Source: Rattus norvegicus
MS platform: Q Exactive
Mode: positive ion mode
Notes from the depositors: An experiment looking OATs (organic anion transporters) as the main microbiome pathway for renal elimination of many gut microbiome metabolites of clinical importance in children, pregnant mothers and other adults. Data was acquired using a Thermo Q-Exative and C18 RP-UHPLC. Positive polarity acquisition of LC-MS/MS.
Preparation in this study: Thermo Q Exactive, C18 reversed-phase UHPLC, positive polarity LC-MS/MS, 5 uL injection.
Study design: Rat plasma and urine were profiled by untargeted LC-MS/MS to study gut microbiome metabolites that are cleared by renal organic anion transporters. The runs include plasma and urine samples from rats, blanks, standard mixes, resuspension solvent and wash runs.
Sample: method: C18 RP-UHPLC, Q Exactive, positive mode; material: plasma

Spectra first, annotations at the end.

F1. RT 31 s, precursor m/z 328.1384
≤ 15 %	97.028 [C5H5O2+], 231.073, 293.121
15–50 %	120.081 [C8H10N+], 166.086 [C9H12NO2+], 264.123 [C14H18NO4+], 292.118 [C15H18NO5+], 311.131
> 50 %	188.068, 310.128 [C15H20NO6+]
F2. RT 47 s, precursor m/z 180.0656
≤ 15 %	97.991, 98.984, 106.037, 111.092, 116.002, 137.082, 140.068, 140.081
15–50 %	56.965
> 50 %	105.034 [C7H5O+]
F3. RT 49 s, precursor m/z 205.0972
≤ 15 %	118.065 [C8H8N+], 132.081 [C9H10N+], 144.081 [C10H10N+], 147.063, 159.092 [C10H11N2+]
15–50 %	189.074
> 50 %	146.060 [C9H8NO+], 188.070 [C11H10NO2+]
F4. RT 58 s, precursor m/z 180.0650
≤ 15 %	97.991, 98.984, 106.037, 116.002, 135.055, 137.083, 140.068
15–50 %	56.965
> 50 %	105.034 [C7H5O+]
F5. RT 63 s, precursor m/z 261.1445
≤ 15 %	133.105
15–50 %	84.045 [C4H6NO+], 130.050 [C5H8NO3+], 198.112 [C10H16NO3+], 244.118 [C11H18NO5+], 261.144 [C11H21N2O5+ (precursor)]
> 50 %	86.097 [C5H12N+], 132.102 [C6H14NO2+]
F6. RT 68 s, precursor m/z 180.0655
≤ 15 %	97.991, 98.984, 106.037, 116.002, 137.082, 139.983, 140.082
15–50 %	56.965, 140.068
> 50 %	105.034 [C7H5O+]
F7. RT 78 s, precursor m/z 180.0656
≤ 15 %	98.984, 106.037, 116.002, 137.082, 139.982, 140.068, 140.082
15–50 %	56.965, 97.991
> 50 %	105.034 [C7H5O+]
F8. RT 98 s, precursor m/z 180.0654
≤ 15 %	98.984, 106.037, 116.002, 139.981
15–50 %	56.965, 97.991, 140.068
> 50 %	105.034 [C7H5O+]

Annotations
F1 (328.1384): The ion is C15H22NO7+.
F2 (180.0656): The ion is C9H10NO3+. Likely class: Benzene and substituted derivatives.
F3 (205.0972): C11H12N2O2, seen as [M+H]+. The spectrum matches Tryptophan, NC(Cc1c[nH]c2ccccc12)C(=O)O (MSI level 2). The isomer O=C(O)CNCc1c[nH]c2ccccc12 fits about as well. Belongs to Indoles and derivatives.
F4 (180.0650): The ion is C9H10NO3+. Likely class: Benzene and substituted derivatives.
F5 (261.1445): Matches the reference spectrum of gamma-Glutamylleucine. Formula C11H20N2O5, ion [M+H]+, structure CC(C)CC(N=C(O)CCC(N)C(=O)O)C(=O)O. Regioisomers cannot be ruled out by MS2.
F6 (180.0655): The ion is C9H10NO3+. Likely class: Benzene and substituted derivatives.
F7 (180.0656): The ion is C9H10NO3+.
F8 (180.0654): The ion is C9H10NO3+. Likely class: Benzene and substituted derivatives.
